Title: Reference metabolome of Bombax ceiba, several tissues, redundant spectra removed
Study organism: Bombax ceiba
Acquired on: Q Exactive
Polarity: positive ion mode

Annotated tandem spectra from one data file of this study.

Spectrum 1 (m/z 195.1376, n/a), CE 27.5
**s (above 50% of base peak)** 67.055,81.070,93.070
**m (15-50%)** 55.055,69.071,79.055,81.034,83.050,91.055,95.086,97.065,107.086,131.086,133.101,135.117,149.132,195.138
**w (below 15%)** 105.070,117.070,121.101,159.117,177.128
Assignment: Ion formula C12H19O2+; adduct and structure open.
Assigned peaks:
- 195.138 C12H19O2+ precursor
- 177.128 C12H17O+ (H2O lost)
- 159.117 C12H15+ (2 H2O lost)
- 149.132 C11H17+ (CH2O2 lost)
- 135.117 C10H15+ (C2H4O2 lost)
- 133.101 C10H13+ (C2H6O2 lost)
- 131.086 C10H11+ (C2H8O2 lost)
- 121.101 C9H13+ (C3H6O2 lost)
- 117.070 C9H9+ (C3H10O2 lost)
- 107.086 C8H11+ (C4H8O2 lost)
- 105.070 C8H9+ (C4H10O2 lost)
- 97.065 C6H9O+ (C6H10O lost)
- 95.086 C7H11+ (C5H8O2 lost)
- 93.070 C7H9+ (C5H10O2 lost)
- 91.055 C7H7+ (C5H12O2 lost)
- 83.050 C5H7O+ (C7H12O lost)
- 81.070 C6H9+ (C6H10O2 lost)
- 81.034 C5H5O+ (C7H14O lost)
- 79.055 C6H7+ (C6H12O2 lost)
- 69.071 C5H9+ (C7H10O2 lost)
- 67.055 C5H7+ (C7H12O2 lost)
- 55.055 C4H7+ (C8H12O2 lost)

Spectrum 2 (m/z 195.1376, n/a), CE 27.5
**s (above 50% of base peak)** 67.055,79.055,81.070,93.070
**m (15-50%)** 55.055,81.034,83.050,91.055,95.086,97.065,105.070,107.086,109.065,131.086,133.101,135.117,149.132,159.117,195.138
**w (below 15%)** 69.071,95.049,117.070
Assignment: Ion formula C12H19O2+; adduct and structure open.
Assigned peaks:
- 195.138 C12H19O2+ precursor
- 159.117 C12H15+ (2 H2O lost)
- 149.132 C11H17+ (CH2O2 lost)
- 135.117 C10H15+ (C2H4O2 lost)
- 133.101 C10H13+ (C2H6O2 lost)
- 131.086 C10H11+ (C2H8O2 lost)
- 117.070 C9H9+ (C3H10O2 lost)
- 109.065 C7H9O+ (C5H10O lost)
- 107.086 C8H11+ (C4H8O2 lost)
- 105.070 C8H9+ (C4H10O2 lost)
- 97.065 C6H9O+ (C6H10O lost)
- 95.086 C7H11+ (C5H8O2 lost)
- 95.049 C6H7O+ (C6H12O lost)
- 93.070 C7H9+ (C5H10O2 lost)
- 91.055 C7H7+ (C5H12O2 lost)
- 83.050 C5H7O+ (C7H12O lost)
- 81.070 C6H9+ (C6H10O2 lost)
- 81.034 C5H5O+ (C7H14O lost)
- 79.055 C6H7+ (C6H12O2 lost)
- 69.071 C5H9+ (C7H10O2 lost)
- 67.055 C5H7+ (C7H12O2 lost)
- 55.055 C4H7+ (C8H12O2 lost)

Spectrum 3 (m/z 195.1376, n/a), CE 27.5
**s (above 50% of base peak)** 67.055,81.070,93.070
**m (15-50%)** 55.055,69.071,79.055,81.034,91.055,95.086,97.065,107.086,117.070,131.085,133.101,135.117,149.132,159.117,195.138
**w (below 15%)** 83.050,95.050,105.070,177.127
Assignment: Ion formula C12H19O2+; adduct and structure open.
Assigned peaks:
- 195.138 C12H19O2+ precursor
- 177.127 C12H17O+ (H2O lost)
- 159.117 C12H15+ (2 H2O lost)
- 149.132 C11H17+ (CH2O2 lost)
- 135.117 C10H15+ (C2H4O2 lost)
- 133.101 C10H13+ (C2H6O2 lost)
- 131.085 C10H11+ (C2H8O2 lost)
- 117.070 C9H9+ (C3H10O2 lost)
- 107.086 C8H11+ (C4H8O2 lost)
- 105.070 C8H9+ (C4H10O2 lost)
- 97.065 C6H9O+ (C6H10O lost)
- 95.086 C7H11+ (C5H8O2 lost)
- 95.050 C6H7O+ (C6H12O lost)
- 93.070 C7H9+ (C5H10O2 lost)
- 91.055 C7H7+ (C5H12O2 lost)
- 83.050 C5H7O+ (C7H12O lost)
- 81.070 C6H9+ (C6H10O2 lost)
- 81.034 C5H5O+ (C7H14O lost)
- 79.055 C6H7+ (C6H12O2 lost)
- 69.071 C5H9+ (C7H10O2 lost)
- 67.055 C5H7+ (C7H12O2 lost)
- 55.055 C4H7+ (C8H12O2 lost)

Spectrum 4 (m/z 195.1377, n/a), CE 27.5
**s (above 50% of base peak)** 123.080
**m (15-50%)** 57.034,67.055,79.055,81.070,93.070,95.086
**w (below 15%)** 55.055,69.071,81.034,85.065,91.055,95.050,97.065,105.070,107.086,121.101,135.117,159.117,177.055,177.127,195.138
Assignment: Likely formula C12H18O2 ([M+H]+, ion C12H19O2+).
Assigned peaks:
- 195.138 C12H19O2+ precursor
- 177.127 C12H17O+ (H2O lost)
- 159.117 C12H15+ (2 H2O lost)
- 135.117 C10H15+ (C2H4O2 lost)
- 123.080 C8H11O+ (C4H8O lost)
- 121.101 C9H13+ (C3H6O2 lost)
- 107.086 C8H11+ (C4H8O2 lost)
- 105.070 C8H9+ (C4H10O2 lost)
- 97.065 C6H9O+ (C6H10O lost)
- 95.086 C7H11+ (C5H8O2 lost)
- 95.050 C6H7O+ (C6H12O lost)
- 93.070 C7H9+ (C5H10O2 lost)
- 91.055 C7H7+ (C5H12O2 lost)
- 85.065 C5H9O+ (C7H10O lost)
- 81.070 C6H9+ (C6H10O2 lost)
- 81.034 C5H5O+ (C7H14O lost)
- 79.055 C6H7+ (C6H12O2 lost)
- 69.071 C5H9+ (C7H10O2 lost)
- 67.055 C5H7+ (C7H12O2 lost)
- 57.034 C3H5O+ (C9H14O lost)
- 55.055 C4H7+ (C8H12O2 lost)

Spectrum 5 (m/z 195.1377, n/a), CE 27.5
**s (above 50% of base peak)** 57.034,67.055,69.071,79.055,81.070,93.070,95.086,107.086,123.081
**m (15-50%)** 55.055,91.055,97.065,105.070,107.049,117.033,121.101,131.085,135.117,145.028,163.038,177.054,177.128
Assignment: Ion formula C12H19O2+; adduct and structure open.
Assigned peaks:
- 177.128 C12H17O+ (H2O lost)
- 135.117 C10H15+ (C2H4O2 lost)
- 131.085 C10H11+ (C2H8O2 lost)
- 123.081 C8H11O+ (C4H8O lost)
- 121.101 C9H13+ (C3H6O2 lost)
- 107.086 C8H11+ (C4H8O2 lost)
- 107.049 C7H7O+ (C5H12O lost)
- 105.070 C8H9+ (C4H10O2 lost)
- 97.065 C6H9O+ (C6H10O lost)
- 95.086 C7H11+ (C5H8O2 lost)
- 93.070 C7H9+ (C5H10O2 lost)
- 91.055 C7H7+ (C5H12O2 lost)
- 81.070 C6H9+ (C6H10O2 lost)
- 79.055 C6H7+ (C6H12O2 lost)
- 69.071 C5H9+ (C7H10O2 lost)
- 67.055 C5H7+ (C7H12O2 lost)
- 57.034 C3H5O+ (C9H14O lost)
- 55.055 C4H7+ (C8H12O2 lost)

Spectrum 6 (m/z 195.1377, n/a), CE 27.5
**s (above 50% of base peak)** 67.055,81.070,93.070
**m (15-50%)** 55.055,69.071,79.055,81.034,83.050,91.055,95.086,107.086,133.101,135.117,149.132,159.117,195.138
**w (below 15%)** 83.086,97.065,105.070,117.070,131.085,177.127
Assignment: Ion formula C12H19O2+; adduct and structure open.
Assigned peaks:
- 195.138 C12H19O2+ precursor
- 177.127 C12H17O+ (H2O lost)
- 159.117 C12H15+ (2 H2O lost)
- 149.132 C11H17+ (CH2O2 lost)
- 135.117 C10H15+ (C2H4O2 lost)
- 133.101 C10H13+ (C2H6O2 lost)
- 131.085 C10H11+ (C2H8O2 lost)
- 117.070 C9H9+ (C3H10O2 lost)
- 107.086 C8H11+ (C4H8O2 lost)
- 105.070 C8H9+ (C4H10O2 lost)
- 97.065 C6H9O+ (C6H10O lost)
- 95.086 C7H11+ (C5H8O2 lost)
- 93.070 C7H9+ (C5H10O2 lost)
- 91.055 C7H7+ (C5H12O2 lost)
- 83.086 C6H11+ (C6H8O2 lost)
- 83.050 C5H7O+ (C7H12O lost)
- 81.070 C6H9+ (C6H10O2 lost)
- 81.034 C5H5O+ (C7H14O lost)
- 79.055 C6H7+ (C6H12O2 lost)
- 69.071 C5H9+ (C7H10O2 lost)
- 67.055 C5H7+ (C7H12O2 lost)
- 55.055 C4H7+ (C8H12O2 lost)

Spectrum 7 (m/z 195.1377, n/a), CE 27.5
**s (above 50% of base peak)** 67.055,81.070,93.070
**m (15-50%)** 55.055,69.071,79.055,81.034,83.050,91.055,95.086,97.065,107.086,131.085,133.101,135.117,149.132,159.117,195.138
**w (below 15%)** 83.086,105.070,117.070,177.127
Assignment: Ion formula C12H19O2+; adduct and structure open.
Assigned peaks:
- 195.138 C12H19O2+ precursor
- 177.127 C12H17O+ (H2O lost)
- 159.117 C12H15+ (2 H2O lost)
- 149.132 C11H17+ (CH2O2 lost)
- 135.117 C10H15+ (C2H4O2 lost)
- 133.101 C10H13+ (C2H6O2 lost)
- 131.085 C10H11+ (C2H8O2 lost)
- 117.070 C9H9+ (C3H10O2 lost)
- 107.086 C8H11+ (C4H8O2 lost)
- 105.070 C8H9+ (C4H10O2 lost)
- 97.065 C6H9O+ (C6H10O lost)
- 95.086 C7H11+ (C5H8O2 lost)
- 93.070 C7H9+ (C5H10O2 lost)
- 91.055 C7H7+ (C5H12O2 lost)
- 83.086 C6H11+ (C6H8O2 lost)
- 83.050 C5H7O+ (C7H12O lost)
- 81.070 C6H9+ (C6H10O2 lost)
- 81.034 C5H5O+ (C7H14O lost)
- 79.055 C6H7+ (C6H12O2 lost)
- 69.071 C5H9+ (C7H10O2 lost)
- 67.055 C5H7+ (C7H12O2 lost)
- 55.055 C4H7+ (C8H12O2 lost)

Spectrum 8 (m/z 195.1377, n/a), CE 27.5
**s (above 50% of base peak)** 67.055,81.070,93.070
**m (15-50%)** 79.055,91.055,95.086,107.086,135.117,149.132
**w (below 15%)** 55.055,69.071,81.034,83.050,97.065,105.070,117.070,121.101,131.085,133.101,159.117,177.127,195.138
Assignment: Ion formula C12H19O2+; adduct and structure open.
Assigned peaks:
- 195.138 C12H19O2+ precursor
- 177.127 C12H17O+ (H2O lost)
- 159.117 C12H15+ (2 H2O lost)
- 149.132 C11H17+ (CH2O2 lost)
- 135.117 C10H15+ (C2H4O2 lost)
- 133.101 C10H13+ (C2H6O2 lost)
- 131.085 C10H11+ (C2H8O2 lost)
- 121.101 C9H13+ (C3H6O2 lost)
- 117.070 C9H9+ (C3H10O2 lost)
- 107.086 C8H11+ (C4H8O2 lost)
- 105.070 C8H9+ (C4H10O2 lost)
- 97.065 C6H9O+ (C6H10O lost)
- 95.086 C7H11+ (C5H8O2 lost)
- 93.070 C7H9+ (C5H10O2 lost)
- 91.055 C7H7+ (C5H12O2 lost)
- 83.050 C5H7O+ (C7H12O lost)
- 81.070 C6H9+ (C6H10O2 lost)
- 81.034 C5H5O+ (C7H14O lost)
- 79.055 C6H7+ (C6H12O2 lost)
- 69.071 C5H9+ (C7H10O2 lost)
- 67.055 C5H7+ (C7H12O2 lost)
- 55.055 C4H7+ (C8H12O2 lost)

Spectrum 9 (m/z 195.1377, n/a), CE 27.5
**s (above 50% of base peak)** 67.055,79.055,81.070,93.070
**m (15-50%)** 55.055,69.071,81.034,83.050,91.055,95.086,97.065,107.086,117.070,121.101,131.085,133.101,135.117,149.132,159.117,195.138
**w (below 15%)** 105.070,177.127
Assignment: Ion formula C12H19O2+; adduct and structure open.
Assigned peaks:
- 195.138 C12H19O2+ precursor
- 177.127 C12H17O+ (H2O lost)
- 159.117 C12H15+ (2 H2O lost)
- 149.132 C11H17+ (CH2O2 lost)
- 135.117 C10H15+ (C2H4O2 lost)
- 133.101 C10H13+ (C2H6O2 lost)
- 131.085 C10H11+ (C2H8O2 lost)
- 121.101 C9H13+ (C3H6O2 lost)
- 117.070 C9H9+ (C3H10O2 lost)
- 107.086 C8H11+ (C4H8O2 lost)
- 105.070 C8H9+ (C4H10O2 lost)
- 97.065 C6H9O+ (C6H10O lost)
- 95.086 C7H11+ (C5H8O2 lost)
- 93.070 C7H9+ (C5H10O2 lost)
- 91.055 C7H7+ (C5H12O2 lost)
- 83.050 C5H7O+ (C7H12O lost)
- 81.070 C6H9+ (C6H10O2 lost)
- 81.034 C5H5O+ (C7H14O lost)
- 79.055 C6H7+ (C6H12O2 lost)
- 69.071 C5H9+ (C7H10O2 lost)
- 67.055 C5H7+ (C7H12O2 lost)
- 55.055 C4H7+ (C8H12O2 lost)

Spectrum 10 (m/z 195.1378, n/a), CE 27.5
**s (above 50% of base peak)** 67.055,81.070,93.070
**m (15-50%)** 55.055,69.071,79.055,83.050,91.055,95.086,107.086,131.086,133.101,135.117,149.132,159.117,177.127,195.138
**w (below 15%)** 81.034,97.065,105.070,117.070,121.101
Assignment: Ion formula C12H19O2+; adduct and structure open.
Assigned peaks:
- 195.138 C12H19O2+ precursor
- 177.127 C12H17O+ (H2O lost)
- 159.117 C12H15+ (2 H2O lost)
- 149.132 C11H17+ (CH2O2 lost)
- 135.117 C10H15+ (C2H4O2 lost)
- 133.101 C10H13+ (C2H6O2 lost)
- 131.086 C10H11+ (C2H8O2 lost)
- 121.101 C9H13+ (C3H6O2 lost)
- 117.070 C9H9+ (C3H10O2 lost)
- 107.086 C8H11+ (C4H8O2 lost)
- 105.070 C8H9+ (C4H10O2 lost)
- 97.065 C6H9O+ (C6H10O lost)
- 95.086 C7H11+ (C5H8O2 lost)
- 93.070 C7H9+ (C5H10O2 lost)
- 91.055 C7H7+ (C5H12O2 lost)
- 83.050 C5H7O+ (C7H12O lost)
- 81.070 C6H9+ (C6H10O2 lost)
- 81.034 C5H5O+ (C7H14O lost)
- 79.055 C6H7+ (C6H12O2 lost)
- 69.071 C5H9+ (C7H10O2 lost)
- 67.055 C5H7+ (C7H12O2 lost)
- 55.055 C4H7+ (C8H12O2 lost)

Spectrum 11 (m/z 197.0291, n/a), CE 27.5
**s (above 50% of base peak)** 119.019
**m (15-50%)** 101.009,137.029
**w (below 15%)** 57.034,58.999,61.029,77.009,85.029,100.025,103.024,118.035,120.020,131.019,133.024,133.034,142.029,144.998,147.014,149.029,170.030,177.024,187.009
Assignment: Not annotated.

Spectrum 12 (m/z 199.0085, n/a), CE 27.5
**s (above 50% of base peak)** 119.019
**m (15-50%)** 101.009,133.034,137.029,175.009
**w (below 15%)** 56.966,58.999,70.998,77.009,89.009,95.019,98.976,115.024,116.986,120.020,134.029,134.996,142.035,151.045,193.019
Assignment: Unassigned.

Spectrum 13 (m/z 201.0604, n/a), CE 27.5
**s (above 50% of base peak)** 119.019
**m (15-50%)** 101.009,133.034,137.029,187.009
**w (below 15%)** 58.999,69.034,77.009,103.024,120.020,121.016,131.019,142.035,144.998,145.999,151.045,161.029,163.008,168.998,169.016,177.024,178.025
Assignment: Unknown.

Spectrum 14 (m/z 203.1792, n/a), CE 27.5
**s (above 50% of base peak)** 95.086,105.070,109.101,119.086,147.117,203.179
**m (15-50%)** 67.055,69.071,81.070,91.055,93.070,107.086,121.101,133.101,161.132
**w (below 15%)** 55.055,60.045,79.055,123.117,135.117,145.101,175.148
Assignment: Ion formula C15H23+; adduct and structure open.
Assigned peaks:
- 203.179 C15H23+ precursor
- 175.148 C13H19+ (C2H4 lost)
- 161.132 C12H17+ (C3H6 lost)
- 147.117 C11H15+ (C4H8 lost)
- 145.101 C11H13+ (C4H10 lost)
- 135.117 C10H15+ (C5H8 lost)
- 133.101 C10H13+ (C5H10 lost)
- 123.117 C9H15+ (C6H8 lost)
- 121.101 C9H13+ (C6H10 lost)
- 119.086 C9H11+ (C6H12 lost)
- 109.101 C8H13+ (C7H10 lost)
- 107.086 C8H11+ (C7H12 lost)
- 105.070 C8H9+ (C7H14 lost)
- 95.086 C7H11+ (C8H12 lost)
- 93.070 C7H9+ (C8H14 lost)
- 91.055 C7H7+ (C8H16 lost)
- 81.070 C6H9+ (C9H14 lost)
- 79.055 C6H7+ (C9H16 lost)
- 69.071 C5H9+ (C10H14 lost)
- 67.055 C5H7+ (C10H16 lost)
- 55.055 C4H7+ (C11H16 lost)

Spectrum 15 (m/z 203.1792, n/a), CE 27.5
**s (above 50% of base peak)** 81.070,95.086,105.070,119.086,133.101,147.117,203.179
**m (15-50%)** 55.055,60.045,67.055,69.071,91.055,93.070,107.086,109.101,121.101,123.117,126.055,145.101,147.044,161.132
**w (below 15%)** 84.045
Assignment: Ion formula C15H23+; adduct and structure open.
Assigned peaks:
- 203.179 C15H23+ precursor
- 161.132 C12H17+ (C3H6 lost)
- 147.117 C11H15+ (C4H8 lost)
- 145.101 C11H13+ (C4H10 lost)
- 133.101 C10H13+ (C5H10 lost)
- 123.117 C9H15+ (C6H8 lost)
- 121.101 C9H13+ (C6H10 lost)
- 119.086 C9H11+ (C6H12 lost)
- 109.101 C8H13+ (C7H10 lost)
- 107.086 C8H11+ (C7H12 lost)
- 105.070 C8H9+ (C7H14 lost)
- 95.086 C7H11+ (C8H12 lost)
- 93.070 C7H9+ (C8H14 lost)
- 91.055 C7H7+ (C8H16 lost)
- 81.070 C6H9+ (C9H14 lost)
- 69.071 C5H9+ (C10H14 lost)
- 67.055 C5H7+ (C10H16 lost)
- 55.055 C4H7+ (C11H16 lost)

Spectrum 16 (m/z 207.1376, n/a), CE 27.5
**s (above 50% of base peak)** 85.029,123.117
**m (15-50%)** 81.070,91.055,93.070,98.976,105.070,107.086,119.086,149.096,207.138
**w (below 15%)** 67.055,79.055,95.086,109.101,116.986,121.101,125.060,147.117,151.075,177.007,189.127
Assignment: Ion formula C13H19O2+; adduct and structure open.
Assigned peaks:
- 207.138 C13H19O2+ precursor
- 189.127 C13H17O+ (H2O lost)
- 151.075 C9H11O2+ (C4H8 lost)
- 149.096 C10H13O+ (C3H6O lost)
- 147.117 C11H15+ (C2H4O2 lost)
- 125.060 C7H9O2+ (C6H10 lost)
- 123.117 C9H15+ (C4H4O2 lost)
- 121.101 C9H13+ (C4H6O2 lost)
- 119.086 C9H11+ (C4H8O2 lost)
- 109.101 C8H13+ (C5H6O2 lost)
- 107.086 C8H11+ (C5H8O2 lost)
- 105.070 C8H9+ (C5H10O2 lost)
- 95.086 C7H11+ (C6H8O2 lost)
- 93.070 C7H9+ (C6H10O2 lost)
- 91.055 C7H7+ (C6H12O2 lost)
- 85.029 C4H5O2+ (C9H14 lost)
- 81.070 C6H9+ (C7H10O2 lost)
- 79.055 C6H7+ (C7H12O2 lost)
- 67.055 C5H7+ (C8H12O2 lost)

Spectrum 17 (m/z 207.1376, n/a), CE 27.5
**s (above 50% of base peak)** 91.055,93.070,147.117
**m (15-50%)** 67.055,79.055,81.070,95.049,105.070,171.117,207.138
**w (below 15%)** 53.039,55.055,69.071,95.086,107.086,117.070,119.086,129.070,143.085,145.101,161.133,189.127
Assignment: Ion formula C13H19O2+; adduct and structure open.
Assigned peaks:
- 207.138 C13H19O2+ precursor
- 189.127 C13H17O+ (H2O lost)
- 171.117 C13H15+ (2 H2O lost)
- 161.133 C12H17+ (CH2O2 lost)
- 147.117 C11H15+ (C2H4O2 lost)
- 145.101 C11H13+ (C2H6O2 lost)
- 143.085 C11H11+ (C2H8O2 lost)
- 129.070 C10H9+ (C3H10O2 lost)
- 119.086 C9H11+ (C4H8O2 lost)
- 117.070 C9H9+ (C4H10O2 lost)
- 107.086 C8H11+ (C5H8O2 lost)
- 105.070 C8H9+ (C5H10O2 lost)
- 95.086 C7H11+ (C6H8O2 lost)
- 95.049 C6H7O+ (C7H12O lost)
- 93.070 C7H9+ (C6H10O2 lost)
- 91.055 C7H7+ (C6H12O2 lost)
- 81.070 C6H9+ (C7H10O2 lost)
- 79.055 C6H7+ (C7H12O2 lost)
- 69.071 C5H9+ (C8H10O2 lost)
- 67.055 C5H7+ (C8H12O2 lost)
- 55.055 C4H7+ (C9H12O2 lost)
- 53.039 C4H5+ (C9H14O2 lost)

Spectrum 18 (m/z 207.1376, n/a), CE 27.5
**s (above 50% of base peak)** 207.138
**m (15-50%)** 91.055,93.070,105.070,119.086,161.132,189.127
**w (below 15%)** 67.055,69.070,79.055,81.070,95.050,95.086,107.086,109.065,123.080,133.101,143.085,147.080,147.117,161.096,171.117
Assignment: Ion formula C13H19O2+; adduct and structure open.
Assigned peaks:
- 207.138 C13H19O2+ precursor
- 189.127 C13H17O+ (H2O lost)
- 171.117 C13H15+ (2 H2O lost)
- 161.132 C12H17+ (CH2O2 lost)
- 161.096 C11H13O+ (C2H6O lost)
- 147.117 C11H15+ (C2H4O2 lost)
- 147.080 C10H11O+ (C3H8O lost)
- 143.085 C11H11+ (C2H8O2 lost)
- 133.101 C10H13+ (C3H6O2 lost)
- 123.080 C8H11O+ (C5H8O lost)
- 119.086 C9H11+ (C4H8O2 lost)
- 109.065 C7H9O+ (C6H10O lost)
- 107.086 C8H11+ (C5H8O2 lost)
- 105.070 C8H9+ (C5H10O2 lost)
- 95.086 C7H11+ (C6H8O2 lost)
- 95.050 C6H7O+ (C7H12O lost)
- 93.070 C7H9+ (C6H10O2 lost)
- 91.055 C7H7+ (C6H12O2 lost)
- 81.070 C6H9+ (C7H10O2 lost)
- 79.055 C6H7+ (C7H12O2 lost)
- 69.070 C5H9+ (C8H10O2 lost)
- 67.055 C5H7+ (C8H12O2 lost)

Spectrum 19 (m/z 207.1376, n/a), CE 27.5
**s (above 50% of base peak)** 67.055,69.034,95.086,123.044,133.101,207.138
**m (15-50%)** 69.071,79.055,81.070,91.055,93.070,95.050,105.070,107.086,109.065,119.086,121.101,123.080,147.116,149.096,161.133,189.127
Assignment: Ion formula C13H19O2+; adduct and structure open.
Assigned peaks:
- 207.138 C13H19O2+ precursor
- 189.127 C13H17O+ (H2O lost)
- 161.133 C12H17+ (CH2O2 lost)
- 149.096 C10H13O+ (C3H6O lost)
- 147.116 C11H15+ (C2H4O2 lost)
- 133.101 C10H13+ (C3H6O2 lost)
- 123.080 C8H11O+ (C5H8O lost)
- 123.044 C7H7O2+ (C6H12 lost)
- 121.101 C9H13+ (C4H6O2 lost)
- 119.086 C9H11+ (C4H8O2 lost)
- 109.065 C7H9O+ (C6H10O lost)
- 107.086 C8H11+ (C5H8O2 lost)
- 105.070 C8H9+ (C5H10O2 lost)
- 95.086 C7H11+ (C6H8O2 lost)
- 95.050 C6H7O+ (C7H12O lost)
- 93.070 C7H9+ (C6H10O2 lost)
- 91.055 C7H7+ (C6H12O2 lost)
- 81.070 C6H9+ (C7H10O2 lost)
- 79.055 C6H7+ (C7H12O2 lost)
- 69.071 C5H9+ (C8H10O2 lost)
- 69.034 C4H5O+ (C9H14O lost)
- 67.055 C5H7+ (C8H12O2 lost)

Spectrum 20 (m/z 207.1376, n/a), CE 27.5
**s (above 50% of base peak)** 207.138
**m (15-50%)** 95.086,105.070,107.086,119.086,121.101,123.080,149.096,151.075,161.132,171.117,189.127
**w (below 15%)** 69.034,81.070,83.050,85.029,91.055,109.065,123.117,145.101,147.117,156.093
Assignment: Ion formula C13H19O2+; adduct and structure open.
Candidates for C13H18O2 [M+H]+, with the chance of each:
- 4-Oxo-b-ionone, CC(=O)C=CC1=C(C)C(=O)CCC1(C)C: 7%
- 3,5,5-trimethyl-4-[(E)-3-oxobut-1-enyl]cyclohex-2-en-1-one, CC(=O)C=CC1C(C)=CC(=O)CC1(C)C: 5%
- CC1=CCC2(O1)C(C)=CC(=O)CC2(C)C: 5%
- other: 83%
Assigned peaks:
- 207.138 C13H19O2+ precursor
- 189.127 C13H17O+ (H2O lost)
- 171.117 C13H15+ (2 H2O lost)
- 161.132 C12H17+ (CH2O2 lost)
- 156.093 C12H12+•
- 151.075 C9H11O2+ (C4H8 lost)
- 149.096 C10H13O+ (C3H6O lost)
- 147.117 C11H15+ (C2H4O2 lost)
- 145.101 C11H13+ (C2H6O2 lost)
- 123.117 C9H15+ (C4H4O2 lost)
- 123.080 C8H11O+ (C5H8O lost)
- 121.101 C9H13+ (C4H6O2 lost)
- 119.086 C9H11+ (C4H8O2 lost)
- 109.065 C7H9O+ (C6H10O lost)
- 107.086 C8H11+ (C5H8O2 lost)
- 105.070 C8H9+ (C5H10O2 lost)
- 95.086 C7H11+ (C6H8O2 lost)
- 91.055 C7H7+ (C6H12O2 lost)
- 85.029 C4H5O2+ (C9H14 lost)
- 83.050 C5H7O+ (C8H12O lost)
- 81.070 C6H9+ (C7H10O2 lost)
- 69.034 C4H5O+ (C9H14O lost)

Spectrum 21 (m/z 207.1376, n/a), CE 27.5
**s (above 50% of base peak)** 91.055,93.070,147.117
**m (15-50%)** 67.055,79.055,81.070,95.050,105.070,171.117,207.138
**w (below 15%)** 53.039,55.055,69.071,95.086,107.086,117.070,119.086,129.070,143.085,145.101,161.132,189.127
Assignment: Ion formula C13H19O2+; adduct and structure open.
Assigned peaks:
- 207.138 C13H19O2+ precursor
- 189.127 C13H17O+ (H2O lost)
- 171.117 C13H15+ (2 H2O lost)
- 161.132 C12H17+ (CH2O2 lost)
- 147.117 C11H15+ (C2H4O2 lost)
- 145.101 C11H13+ (C2H6O2 lost)
- 143.085 C11H11+ (C2H8O2 lost)
- 129.070 C10H9+ (C3H10O2 lost)
- 119.086 C9H11+ (C4H8O2 lost)
- 117.070 C9H9+ (C4H10O2 lost)
- 107.086 C8H11+ (C5H8O2 lost)
- 105.070 C8H9+ (C5H10O2 lost)
- 95.086 C7H11+ (C6H8O2 lost)
- 95.050 C6H7O+ (C7H12O lost)
- 93.070 C7H9+ (C6H10O2 lost)
- 91.055 C7H7+ (C6H12O2 lost)
- 81.070 C6H9+ (C7H10O2 lost)
- 79.055 C6H7+ (C7H12O2 lost)
- 69.071 C5H9+ (C8H10O2 lost)
- 67.055 C5H7+ (C8H12O2 lost)
- 55.055 C4H7+ (C9H12O2 lost)
- 53.039 C4H5+ (C9H14O2 lost)

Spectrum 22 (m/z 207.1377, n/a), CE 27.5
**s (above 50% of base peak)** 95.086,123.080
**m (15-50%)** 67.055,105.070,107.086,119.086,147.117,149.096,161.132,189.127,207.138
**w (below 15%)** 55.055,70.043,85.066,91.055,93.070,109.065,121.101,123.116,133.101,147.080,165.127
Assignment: Ion formula C13H19O2+; adduct and structure open.
Candidates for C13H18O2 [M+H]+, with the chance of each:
- 4-Oxo-b-ionone, CC(=O)C=CC1=C(C)C(=O)CCC1(C)C: 8%
- 3,5,5-trimethyl-4-[(E)-3-oxobut-1-enyl]cyclohex-2-en-1-one, CC(=O)C=CC1C(C)=CC(=O)CC1(C)C: 5%
- other: 87%
Assigned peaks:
- 207.138 C13H19O2+ precursor
- 189.127 C13H17O+ (H2O lost)
- 165.127 C11H17O+ (C2H2O lost)
- 161.132 C12H17+ (CH2O2 lost)
- 149.096 C10H13O+ (C3H6O lost)
- 147.117 C11H15+ (C2H4O2 lost)
- 147.080 C10H11O+ (C3H8O lost)
- 133.101 C10H13+ (C3H6O2 lost)
- 123.116 C9H15+ (C4H4O2 lost)
- 123.080 C8H11O+ (C5H8O lost)
- 121.101 C9H13+ (C4H6O2 lost)
- 119.086 C9H11+ (C4H8O2 lost)
- 109.065 C7H9O+ (C6H10O lost)
- 107.086 C8H11+ (C5H8O2 lost)
- 105.070 C8H9+ (C5H10O2 lost)
- 95.086 C7H11+ (C6H8O2 lost)
- 93.070 C7H9+ (C6H10O2 lost)
- 91.055 C7H7+ (C6H12O2 lost)
- 85.066 C5H9O+ (C8H10O lost)
- 67.055 C5H7+ (C8H12O2 lost)
- 55.055 C4H7+ (C9H12O2 lost)

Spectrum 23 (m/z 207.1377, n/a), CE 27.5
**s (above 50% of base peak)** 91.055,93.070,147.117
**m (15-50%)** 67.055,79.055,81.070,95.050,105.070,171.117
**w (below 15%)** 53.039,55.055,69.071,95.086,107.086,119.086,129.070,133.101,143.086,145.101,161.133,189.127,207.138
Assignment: Ion formula C13H19O2+; adduct and structure open.
Assigned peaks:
- 207.138 C13H19O2+ precursor
- 189.127 C13H17O+ (H2O lost)
- 171.117 C13H15+ (2 H2O lost)
- 161.133 C12H17+ (CH2O2 lost)
- 147.117 C11H15+ (C2H4O2 lost)
- 145.101 C11H13+ (C2H6O2 lost)
- 143.086 C11H11+ (C2H8O2 lost)
- 133.101 C10H13+ (C3H6O2 lost)
- 129.070 C10H9+ (C3H10O2 lost)
- 119.086 C9H11+ (C4H8O2 lost)
- 107.086 C8H11+ (C5H8O2 lost)
- 105.070 C8H9+ (C5H10O2 lost)
- 95.086 C7H11+ (C6H8O2 lost)
- 95.050 C6H7O+ (C7H12O lost)
- 93.070 C7H9+ (C6H10O2 lost)
- 91.055 C7H7+ (C6H12O2 lost)
- 81.070 C6H9+ (C7H10O2 lost)
- 79.055 C6H7+ (C7H12O2 lost)
- 69.071 C5H9+ (C8H10O2 lost)
- 67.055 C5H7+ (C8H12O2 lost)
- 55.055 C4H7+ (C9H12O2 lost)
- 53.039 C4H5+ (C9H14O2 lost)

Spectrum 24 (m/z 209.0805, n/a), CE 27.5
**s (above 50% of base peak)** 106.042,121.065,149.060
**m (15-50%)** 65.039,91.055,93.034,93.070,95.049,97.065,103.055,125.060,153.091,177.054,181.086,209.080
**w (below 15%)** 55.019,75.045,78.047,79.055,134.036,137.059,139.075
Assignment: Ion formula C11H13O4+; adduct and structure open.
Assigned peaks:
- 209.080 C11H13O4+ precursor
- 181.086 C10H13O3+ (CO lost)
- 177.054 C10H9O3+ (CH4O lost)
- 153.091 C9H13O2+ (C2O2 lost)
- 149.060 C9H9O2+ (C2H4O2 lost)
- 139.075 C8H11O2+ (C3H2O2 lost)
- 137.059 C8H9O2+ (C3H4O2 lost)
- 134.036 C8H6O2+•
- 125.060 C7H9O2+ (C4H4O2 lost)
- 121.065 C8H9O+ (C3H4O3 lost)
- 106.042 C7H6O+•
- 103.055 C8H7+ (C3H6O4 lost)
- 97.065 C6H9O+ (C5H4O3 lost)
- 95.049 C6H7O+ (C5H6O3 lost)
- 93.070 C7H9+ (C4H4O4 lost)
- 93.034 C6H5O+ (C5H8O3 lost)
- 91.055 C7H7+ (C4H6O4 lost)
- 79.055 C6H7+ (C5H6O4 lost)
- 78.047 C6H6+•
- 75.045 C3H7O2+ (C8H6O2 lost)
- 65.039 C5H5+ (C6H8O4 lost)
- 55.019 C3H3O+ (C8H10O3 lost)

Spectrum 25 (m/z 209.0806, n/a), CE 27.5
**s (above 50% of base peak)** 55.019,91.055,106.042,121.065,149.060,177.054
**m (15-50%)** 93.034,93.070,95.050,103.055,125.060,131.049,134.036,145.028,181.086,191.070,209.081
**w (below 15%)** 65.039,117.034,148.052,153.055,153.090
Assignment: Ion formula C11H13O4+; adduct and structure open.
Assigned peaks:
- 209.081 C11H13O4+ precursor
- 191.070 C11H11O3+ (H2O lost)
- 181.086 C10H13O3+ (CO lost)
- 177.054 C10H9O3+ (CH4O lost)
- 153.090 C9H13O2+ (C2O2 lost)
- 153.055 C8H9O3+ (C3H4O lost)
- 149.060 C9H9O2+ (C2H4O2 lost)
- 148.052 C9H8O2+•
- 145.028 C9H5O2+ (C2H8O2 lost)
- 134.036 C8H6O2+•
- 131.049 C9H7O+ (C2H6O3 lost)
- 125.060 C7H9O2+ (C4H4O2 lost)
- 121.065 C8H9O+ (C3H4O3 lost)
- 117.034 C8H5O+ (C3H8O3 lost)
- 106.042 C7H6O+•
- 103.055 C8H7+ (C3H6O4 lost)
- 95.050 C6H7O+ (C5H6O3 lost)
- 93.070 C7H9+ (C4H4O4 lost)
- 93.034 C6H5O+ (C5H8O3 lost)
- 91.055 C7H7+ (C4H6O4 lost)
- 65.039 C5H5+ (C6H8O4 lost)
- 55.019 C3H3O+ (C8H10O3 lost)
